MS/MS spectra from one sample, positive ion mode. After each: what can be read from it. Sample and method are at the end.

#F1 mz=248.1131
70.0653 23 C4H8N+ loss of C6H10O6
72.0809 38 C4H10N+ loss of C6H8O6
84.0809 63 C5H10N+ loss of C5H8O6
86.0602 45 C4H8NO+ loss of C6H10O5
87.0439 57 C4H7O2+ loss of C6H11NO4
98.0601 30 C5H8NO+ loss of C5H10O5
130.0861 35 C6H12NO2+ loss of C4H6O4
202.1060 22
230.1023 39 C10H16NO5+ loss of H2O
248.1125 100 C10H18NO6+ precursor
Assignment: Likely formula C10H17NO6 ([M+H]+, ion C10H18NO6+). Confidence 0.86. Elutes at 20 s.

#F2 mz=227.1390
70.0653 22 C4H8N+ loss of C7H11NO3
84.0444 15 C4H6NO+ loss of C7H13NO2
84.0808 87 C5H10N+ loss of C6H9NO3
86.0600 18 C4H8NO+ loss of C7H11NO2
116.0704 28 C5H10NO2+ loss of C6H9NO
137.1073 31 C8H13N2+ loss of C3H6O3
172.9517 14
209.1281 22 C11H17N2O2+ loss of H2O
210.0754 13
227.1377 100 C11H19N2O3+ precursor
Assignment: Likely formula C11H18N2O3 ([M+H]+, ion C11H19N2O3+). Confidence 0.76. Elutes at 20 s.

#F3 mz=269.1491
84.0808 100 C5H10N+ loss of C8H11NO4
110.0712 50
130.0862 22 C6H12NO2+ loss of C7H9NO2
136.0614 15
137.0655 11
140.0704 63 C7H10NO2+ loss of C6H11NO2
156.0768 9
224.1273 12 C12H18NO3+ loss of CH3NO
251.1033 8
269.1496 92 C13H21N2O4+ precursor
Assignment: Ion formula C13H21N2O4+; adduct and structure open. Another ion of the same compound would help confirm this. Confidence 0.95. Elutes at 23 s.

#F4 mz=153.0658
69.0336 9 C4H5O+ loss of C3H4N2O
69.0451 5 C3H5N2+ loss of C4H4O2
85.0397 8 C3H5N2O+ loss of C4H4O
97.0396 42 C4H5N2O+ loss of C3H4O
110.0348 11
110.0601 4
125.0709 100 C6H9N2O+ loss of CO
126.0745 2
130.9818 7
153.0658 28 C7H9N2O2+ precursor
Assignment: Ion formula C7H9N2O2+; adduct and structure open. Confidence 1.00. Elutes at 29 s.
Candidates for C7H10N2O3 [M+H-H2O]+, with the chance of each: 4-(2-oxo-1H-imidazol-3-yl)butanoic acid, O=C(O)CCCn1cc[nH]c1=O: 18% | other: 82%

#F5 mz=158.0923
57.0452 16 C2H5N2+ loss of C4H7NO2
84.0445 55 C4H6NO+ loss of C2H6N2O
86.0964 5 C5H12N+ loss of CN2O2
87.0440 100 C4H7O2+ loss of C2H5N3
98.0602 6 C5H8NO+ loss of CH4N2O
102.0549 51 C4H8NO2+ loss of C2H4N2
112.0756 14
125.0023 6
129.0658 5 C5H9N2O2+ loss of CH3N
158.0934 24 C6H12N3O2+ precursor
Assignment: Ion formula C6H12N3O2+; adduct and structure open. Confidence 0.97. Elutes at 36 s.

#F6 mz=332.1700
69.0702 12 C5H9+
83.0493 5 C5H7O+
94.0650 41 C6H8N+
97.0648 12 C6H9O+
112.0756 100 C6H10NO+
121.0647 12 C8H9O+
125.0593 10 C7H9O2+
167.0703 18 C9H11O3+ loss of C6H15NO4
185.0804 11 C9H13O4+ loss of C6H13NO3
332.1694 5 C15H26NO7+ precursor
Assignment: Ion formula probably C15H26NO7+. Confidence 0.68. Elutes at 154 s.

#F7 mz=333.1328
112.0756 16
123.0437 50 C7H7O2+
149.0597 100 C9H9O2+ loss of C9H12O4
161.0598 8 C10H9O2+ loss of C8H12O4
187.0750 41 C12H11O2+ loss of C6H10O4
205.0856 13 C12H13O3+ loss of C6H8O3
255.0997 8
279.1012 40 C18H15O3+ loss of 3 H2O
288.2623 8
297.1113 77 C18H17O4+ loss of 2 H2O
Assignment: Ion formula C18H21O6+; adduct and structure open. Confidence 1.00. Elutes at 161 s.

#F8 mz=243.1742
96.8884 5
105.0705 5 C8H9+ loss of C9H14O
128.0619 5 C10H8+•
155.0848 5 C12H11+ loss of C5H12O
172.0867 8
183.1164 9 C14H15+ loss of C3H8O
197.1321 19 C15H17+ loss of C2H6O
216.0759 18
225.1643 28 C17H21+ loss of H2O
243.1736 100 C17H23O+ precursor
Assignment: Ion formula C17H23O+; adduct and structure open. Confidence 0.92. Elutes at 194 s.
Candidates, with the chance of each: falcarindiol, C=CC(O)C#CC#CC(O)C=CCCCCCCC as [M+H-H2O]+: 30% | OC1CC2C=CC3=C4CCCC=C4CCC3C2C1 as [M+H]+: 7% | heptadeca-7,9,15-trien-11,13-diyn-3-ol, CC=CC#CC#CC=CC=CCCCC(O)CC as [M+H]+: 6% | other: 57%

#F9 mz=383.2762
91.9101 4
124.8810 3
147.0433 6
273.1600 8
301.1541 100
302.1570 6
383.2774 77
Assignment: Unknown. Elutes at 223 s.

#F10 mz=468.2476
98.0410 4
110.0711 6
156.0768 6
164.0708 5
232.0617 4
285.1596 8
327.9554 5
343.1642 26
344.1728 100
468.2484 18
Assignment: Unknown. Elutes at 230 s.

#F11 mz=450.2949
91.9136 5
93.0699 6 C7H9+
95.0598 10 C5H7N2+
110.0709 79 C5H8N3+
112.0871 5 C5H10N3+
136.0615 8
156.0763 28 C6H10N3O2+
245.2461 5
404.2911 21 C23H38N3O3+ loss of CH2O2
450.2942 100 C24H40N3O5+ precursor
Assignment: Likely formula C24H39N3O5 ([M+H]+, ion C24H40N3O5+). Confidence 0.75. Elutes at 232 s.

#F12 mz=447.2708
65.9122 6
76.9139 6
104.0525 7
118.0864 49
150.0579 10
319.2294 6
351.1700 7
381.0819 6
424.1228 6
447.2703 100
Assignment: Not annotated. Elutes at 237 s.

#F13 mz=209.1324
67.0544 16 C5H7+ loss of C11H10
81.0700 48 C6H9+ loss of C10H8
95.0855 56 C7H11+ loss of C9H6
107.0857 11 C8H11+ loss of C8H6
109.1012 10 C8H13+ loss of C8H4
149.1325 11
173.1321 10
191.1426 10
194.1092 14 C15H14+•
209.1329 100 C16H17+ precursor
Assignment: Ion formula probably C16H17+. May be an in-source fragment. Confidence 0.87. Elutes at 261 s.

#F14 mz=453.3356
81.0699 36 C6H9+
95.0856 64 C7H11+
107.0855 36 C8H11+
109.1011 100 C8H13+
121.1011 61 C9H13+
133.1011 42 C10H13+
159.1169 41 C12H15+
161.1327 35 C12H17+
203.1794 53 C15H23+
453.3376 97 C30H45O3+ precursor
Assignment: Ion formula C30H45O3+; adduct and structure open. Confidence 1.00. Elutes at 317 s.

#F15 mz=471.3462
95.0854 100 C7H11+
107.0855 47 C8H11+
109.1013 97 C8H13+
111.0806 45 C7H11O+
119.0856 47 C9H11+
121.1009 66 C9H13+
149.1326 55 C11H17+
173.1322 49 C13H17+
203.1796 54 C15H23+
453.3336 51
Assignment: Ion formula C30H47O4+; adduct and structure open. Confidence 0.96. Elutes at 317 s.

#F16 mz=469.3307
95.0855 100 C7H11+
107.0854 38 C8H11+
109.1012 30 C8H13+
123.1168 23 C9H15+
133.1009 24 C10H13+
135.1166 29 C10H15+
147.1171 24 C11H15+
159.1170 38 C12H15+
161.1327 24 C12H17+
469.3367 39
Assignment: Level 3: related to the [M+H]+ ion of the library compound, CC(=CCCC(C)C1CCC2(C)C3=CCC4C(C)(C)C(=O)CCC4(C)C3CCC12C)C(=O)O, with +O -H2 (+13.9793 Da). Likely C30H44O4, observed as [M+H]+. The formula is firmer than the structure. Elutes at 323 s.

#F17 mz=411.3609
95.0854 75 C7H11+
107.0855 36 C8H11+
109.1011 50 C8H13+
121.1011 40 C9H13+
133.1009 34 C10H13+
147.1164 34 C11H15+
163.1474 46 C12H19+
189.1633 49 C14H21+
203.1796 62 C15H23+
411.3634 100 C29H47O+ precursor
Assignment: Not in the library, but it fragments like 17(21)-Hopen-6-one (CC(C)C1=C2CCC3(C)C(CCC4C5(C)CCCC(C)(C)C5C(=O)CC43C)C2(C)CC1) offset by -14.0157 = -CH2. That gives C29H46O ([M+H]+). Likely change: one CH2 fewer (demethylated form or lower homolog). The link is tentative. Elutes at 369 s.

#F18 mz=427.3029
109.1016 1
115.0365 41 C3H8NaO3+
335.2559 3 C19H36NaO3+ loss of C3H8O3
427.3031 100 C22H44NaO6+ precursor
Assignment: Likely formula C22H44O6 ([M+Na]+, ion C22H44NaO6+). Confidence 0.96. Elutes at 379 s.

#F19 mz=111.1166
55.0183 4
55.0547 49 C4H7+ loss of C4H8
69.0701 100 C5H9+ loss of C3H6
70.9421 87
81.0086 4
87.0039 5
88.9523 24
91.9110 5
93.0700 8
97.0096 6
Assignment: Ion formula C8H15+; adduct and structure open. Confidence 1.00. Elutes at 388 s.

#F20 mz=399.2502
55.0548 41 C4H7+
57.0703 100 C4H9+
59.0496 6 C3H7O+
83.0856 47 C6H11+
98.9842 20 H4O4P+
101.0960 60 C6H13O+
143.0103 20 C2H8O5P+
199.0729 92 C6H16O5P+
299.1624 33 C12H28O6P+ loss of C6H12O
399.2493 21 C18H40O7P+ precursor
Assignment: Ion formula C18H40O7P+; adduct and structure open. Confidence 1.00. Elutes at 392 s.

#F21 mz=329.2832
81.0700 21 C6H9+
95.0854 45 C7H11+
107.0858 27 C8H11+
109.1011 100 C8H13+
121.1011 52 C9H13+
123.1164 35 C9H15+
149.1325 23 C11H17+ loss of C12H20O
161.1325 29 C12H17+ loss of C11H20O
163.1480 25 C12H19+ loss of C11H18O
329.2828 50 C23H37O+ precursor
Assignment: Ion formula C23H37O+; adduct and structure open. Confidence 0.92. Elutes at 424 s.

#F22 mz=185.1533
69.0702 100 C5H9+ loss of C6H12O2
81.0701 14 C6H9+ loss of C5H12O2
83.0856 20 C6H11+ loss of C5H10O2
93.0699 28 C7H9+ loss of C4H12O2
95.0855 24 C7H11+ loss of C4H10O2
97.0648 33 C6H9O+ loss of C5H12O
107.0856 35 C8H11+ loss of C3H10O2
109.1012 16 C8H13+ loss of C3H8O2
135.1167 82 C10H15+ loss of CH6O2
153.1273 48 C10H17O+ loss of CH4O
Assignment: Ion formula C11H21O2+; adduct and structure open. Confidence 1.00. Elutes at 479 s.

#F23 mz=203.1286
107.0601 4 C6H7N2+ loss of C5H8N2
111.9683 12
121.0760 10 C7H9N2+ loss of C4H6N2
122.0711 5 C6H8N3+ loss of C5H7N
148.0862 3 C8H10N3+ loss of C3H5N
162.1029 19 C9H12N3+ loss of C2H3N
163.0984 4 C8H11N4+ loss of C3H4
181.0031 3
186.1026 10 C11H12N3+ loss of NH3
203.1296 100 C11H15N4+ precursor
Assignment: Ion formula C11H15N4+; adduct and structure open. Confidence 1.00. Elutes at 709 s.

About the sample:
Sample origin: Mus musculus
Mass spectrometer: Q Exactive
Preparation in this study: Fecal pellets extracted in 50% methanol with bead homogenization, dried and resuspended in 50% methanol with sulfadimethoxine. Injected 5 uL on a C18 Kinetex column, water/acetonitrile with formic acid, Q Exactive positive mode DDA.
Setting: chronic disruption of rhythms
Social defeat: SD
Material: feces
Strain: C57BL/6N
Method: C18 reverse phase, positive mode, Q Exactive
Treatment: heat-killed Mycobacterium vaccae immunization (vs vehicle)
Time: day 48
Latitude and longitude as deposited: 40.10 N, 107.25 W
Data set: ONR Primary - Stool
Keywords: GNPS, stool, sleep, metabolomics
